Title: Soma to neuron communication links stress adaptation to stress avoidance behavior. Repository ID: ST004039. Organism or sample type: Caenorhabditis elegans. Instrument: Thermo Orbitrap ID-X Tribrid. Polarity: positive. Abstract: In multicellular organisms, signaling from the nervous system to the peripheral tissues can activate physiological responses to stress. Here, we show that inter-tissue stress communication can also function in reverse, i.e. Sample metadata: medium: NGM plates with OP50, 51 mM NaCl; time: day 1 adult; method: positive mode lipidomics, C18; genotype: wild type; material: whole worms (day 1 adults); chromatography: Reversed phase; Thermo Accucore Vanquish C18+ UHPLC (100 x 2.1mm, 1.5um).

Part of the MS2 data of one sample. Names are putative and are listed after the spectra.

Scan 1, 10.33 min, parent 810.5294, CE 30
86.0963, 4
124.9996, 2
184.0734, 100 C5H15NO4P+
185.0766, 20
186.0775, 6
Scan 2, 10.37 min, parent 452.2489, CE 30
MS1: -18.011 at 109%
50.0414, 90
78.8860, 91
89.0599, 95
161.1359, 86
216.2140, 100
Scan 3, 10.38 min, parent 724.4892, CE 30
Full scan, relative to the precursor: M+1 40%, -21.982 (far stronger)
120.9663, 67
138.0443, 29
164.0086, 85 C2H8NNaO4P+
561.4883, 54
583.4697, 100
681.4504, 57
Scan 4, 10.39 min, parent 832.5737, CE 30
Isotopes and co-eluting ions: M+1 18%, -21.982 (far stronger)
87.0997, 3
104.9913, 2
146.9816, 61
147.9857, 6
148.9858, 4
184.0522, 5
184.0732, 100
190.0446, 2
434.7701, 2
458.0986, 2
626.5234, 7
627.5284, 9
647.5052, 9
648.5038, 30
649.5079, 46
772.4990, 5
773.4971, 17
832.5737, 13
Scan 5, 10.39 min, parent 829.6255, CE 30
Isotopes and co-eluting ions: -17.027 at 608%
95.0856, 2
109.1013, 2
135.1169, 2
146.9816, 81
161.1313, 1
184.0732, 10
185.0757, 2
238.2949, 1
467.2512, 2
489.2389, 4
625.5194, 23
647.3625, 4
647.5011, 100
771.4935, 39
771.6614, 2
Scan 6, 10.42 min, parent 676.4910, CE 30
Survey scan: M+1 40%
81.0697, 6 C6H9+
83.0854, 3
85.1010, 3
95.0854, 6 C7H11+
97.1010, 5 C7H13+
109.1009, 7 C8H13+
111.1169, 3
121.1008, 6 C9H13+
123.1175, 6 C9H15+
135.1161, 3
163.1476, 3
211.2051, 8 C14H27O+
251.2385, 3
504.9086, 2
535.4721, 100 C34H63O4+ (C2H8NO4P lost)
535.5516, 3
536.4761, 9
Scan 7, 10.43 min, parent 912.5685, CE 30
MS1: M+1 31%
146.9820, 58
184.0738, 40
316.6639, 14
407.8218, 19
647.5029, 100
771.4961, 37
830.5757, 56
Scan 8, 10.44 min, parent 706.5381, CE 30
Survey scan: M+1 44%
86.0964, 3
90.0956, 1
184.0731, 100 C5H15NO4P+
185.0770, 1
187.1970, 1
706.5446, 1 C38H77NO8P+ (precursor)
Scan 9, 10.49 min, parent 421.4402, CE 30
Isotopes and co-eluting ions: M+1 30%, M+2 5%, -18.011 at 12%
57.0700, 28 C4H9+
69.0699, 44 C5H9+
81.0699, 63 C6H9+
83.0856, 75 C6H11+
95.0853, 80 C7H11+
97.1011, 53 C7H13+
109.1013, 100 C8H13+
111.1170, 40 C8H15+
123.1171, 54 C9H15+
Scan 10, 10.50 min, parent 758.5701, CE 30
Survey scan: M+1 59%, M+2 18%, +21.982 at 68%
86.0963, 3
184.0520, 4
184.0731, 100 C5H15NO4P+
185.0768, 3
302.8521, 2
394.3978, 2
631.9286, 2
Scan 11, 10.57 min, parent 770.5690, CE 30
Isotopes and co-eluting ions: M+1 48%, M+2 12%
86.0962, 2
124.9995, 1
184.0733, 100 C5H15NO4P+
770.5692, 2 C43H81NO8P+ (precursor)
Scan 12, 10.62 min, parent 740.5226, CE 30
86.0962, 3
124.9996, 2
184.0731, 100 C5H15NO4P+
185.0765, 19
186.0776, 5
599.5025, 3
Scan 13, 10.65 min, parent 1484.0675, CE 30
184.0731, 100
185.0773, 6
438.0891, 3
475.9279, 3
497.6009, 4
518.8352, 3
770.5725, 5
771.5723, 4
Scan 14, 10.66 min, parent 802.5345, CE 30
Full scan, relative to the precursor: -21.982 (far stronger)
170.9224, 40
184.0735, 100
404.2256, 37
464.3263, 41 C25H48NNaO3P+
731.9383, 46
Scan 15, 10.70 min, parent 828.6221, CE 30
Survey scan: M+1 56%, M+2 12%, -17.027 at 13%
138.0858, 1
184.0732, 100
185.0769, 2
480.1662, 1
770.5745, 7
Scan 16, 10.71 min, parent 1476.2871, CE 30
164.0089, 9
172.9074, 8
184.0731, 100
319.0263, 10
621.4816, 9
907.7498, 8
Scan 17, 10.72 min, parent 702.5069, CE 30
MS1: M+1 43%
81.0696, 8 C6H9+
83.0855, 5 C6H11+
89.0596, 2
93.0695, 1
95.0853, 10 C7H11+
97.1010, 5 C7H13+
107.0854, 3
109.1010, 5 C8H13+
111.0803, 2
111.1164, 3
121.1011, 5 C9H13+
123.1170, 5 C9H15+
133.0860, 2
135.1166, 6 C10H15+
137.1321, 3
149.1322, 4
151.1482, 2
163.1475, 2
205.1956, 1
219.2119, 1
225.2214, 1
237.2217, 3
263.2374, 1
265.2524, 2
280.2617, 1
294.2801, 2
561.4875, 100 C36H65O4+ (C2H8NO4P lost)
562.4910, 9
Scan 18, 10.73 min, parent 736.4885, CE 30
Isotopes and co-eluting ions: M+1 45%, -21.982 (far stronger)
120.9657, 30
164.0086, 53 C2H8NNaO4P+
184.0730, 100
185.0770, 12
186.0784, 15
338.3862, 7
573.4857, 17
595.4708, 68 C35H66NO4P+•
693.4483, 14
Scan 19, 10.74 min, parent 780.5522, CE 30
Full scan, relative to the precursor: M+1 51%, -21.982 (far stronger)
83.0855, 2
86.0964, 24 C5H12N+
95.0855, 6 C7H11+
97.1012, 3
109.1017, 4
121.1011, 2
131.9868, 2
135.1171, 2
146.9817, 100 C2H5NaO4P+
149.1331, 1
170.0574, 3
184.0732, 8
237.2225, 2
265.2547, 2
325.2756, 3
342.3156, 2
382.0667, 2
439.2195, 2
575.5028, 31 C37H67O4+
576.5082, 3
597.4850, 65
598.4890, 7
611.5035, 11 C40H67O4+ (C2H13NNaO4P lost)
721.4775, 32 C39H71NaO8P+ (C3H9N lost)
722.4808, 2
780.5509, 24 C42H80NNaO8P+ (precursor)
Scan 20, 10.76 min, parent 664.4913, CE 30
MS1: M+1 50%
95.0860, 7 C7H11+
97.1012, 9 C7H13+
201.9622, 5
232.9076, 6
278.7776, 6
496.2713, 12
523.4730, 100
Scan 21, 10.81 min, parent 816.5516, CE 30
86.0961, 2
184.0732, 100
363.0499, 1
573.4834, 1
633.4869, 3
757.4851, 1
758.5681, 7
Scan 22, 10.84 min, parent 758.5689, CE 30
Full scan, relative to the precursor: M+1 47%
86.0962, 2
124.9996, 1
184.0733, 100 C5H15NO4P+
758.5687, 2 C42H81NO8P+ (precursor)

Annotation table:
1 (810.5294): Ion formula C44H77NO10P+; adduct and structure open. Class: Glycerophospholipids.
Structure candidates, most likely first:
CCCCCCCCCCCCCCCC(=O)OCC(COP(=O)([O-])OCC[N+](C)(C)C)OC(=O)CCCC=CCC1C=CC(=O)C1=CC1OC1CCCCC as [M+H]+: 0.10
CCCCCC(=O)C=CC=CCCCCCCCC(=O)OCC(COP(=O)(O)OCC[N+](C)(C)C)OC(=O)CCCCCCCCc1oc(CCC)c(C)c1C as [M+H]+: 0.09
CCC=CCC(O)C=CC=CCCCCCCCC(=O)OC(COC(=O)CCCCCCCCc1oc(CCC)c(C)c1C)COP(=O)(O)OCC[N+](C)(C)C as [M+H]+: 0.07
CCC=CCC=CC=CC(O)CCCCCCCC(=O)OC(COC(=O)CCCCCCCCc1oc(CCC)c(C)c1C)COP(=O)(O)OCC[N+](C)(C)C as [M+H]+: 0.07
CCCCCC=CC=CC(=O)CCCCCCCC(=O)OCC(COP(=O)(O)OCC[N+](C)(C)C)OC(=O)CCCCCCCCc1oc(CCC)c(C)c1C as [M+H]+: 0.07
not listed: 0.60
2 (452.2489): No annotation.
3 (724.4892): Ion C38H72NNaO8P+, likely [M+Na]+ of C38H72NO8P; structure open.
4 (832.5737): Unassigned.
5 (829.6255): No confident match or formula.
6 (676.4910): Level 3: PE 31:1 | C36H70NO8P | [M+H]+.
7 (912.5685): Unknown.
8 (706.5381): Lipid: PC 30:0 (C38H76NO8P, [M+H]+).
9 (421.4402): Ion C29H57O+, likely [M+H]+ of C29H56O; structure open.
Structure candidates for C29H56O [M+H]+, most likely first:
nonacosa-20,23-dien-11-ol, CCCCCC=CCC=CCCCCCCCCC(O)CCCCCCCCCC: 0.20
nonacosa-20,23-dien-10-ol, CCCCCC=CCC=CCCCCCCCCCC(O)CCCCCCCCC: 0.15
cyclononacosanone, O=C1CCCCCCCCCCCCCCCCCCCCCCCCCCCC1: 0.04
not listed: 0.61
10 (758.5701): PC 34:2, C42H80NO8P, [M+H]+; phosphatidylcholine by its class-specific fragments.
11 (770.5690): Ion formula C43H81NO8P+; adduct and structure open. Class: Glycerophospholipids.
12 (740.5226): Ion C41H75NO8P+, likely [M+H]+ of C41H74NO8P; structure open. Class: Glycerophospholipids.
13 (1484.0675): No annotation.
14 (802.5345): Ion formula C44H78NNaO8P+; adduct and structure open. Class: Glycerophospholipids. This ion alone may not settle the call.
15 (828.6221): Unassigned.
16 (1476.2871): Unknown.
17 (702.5069): phosphatidylethanolamine; PE 33:2; C38H72NO8P; [M+H]+. Only the total of carbons and double bonds is known.
18 (736.4885): Ion formula C39H72NNaO8P+; adduct and structure open.
19 (780.5522): Ion C42H80NNaO8P+, likely [M+Na]+ of C42H80NO8P; structure open.
20 (664.4913): Fragments are those of a phosphatidylethanolamine. Mass fits PE 30:0, C35H70NO8P, as [M+H]+.
21 (816.5516): Ion formula C45H80NNaO8P+; adduct and structure open. Class: Glycerophospholipids. This ion alone may not settle the call.
22 (758.5689): Lipid PC 34:2 (C42H80NO8P, [M+H]+); chains and positions are not fixed.
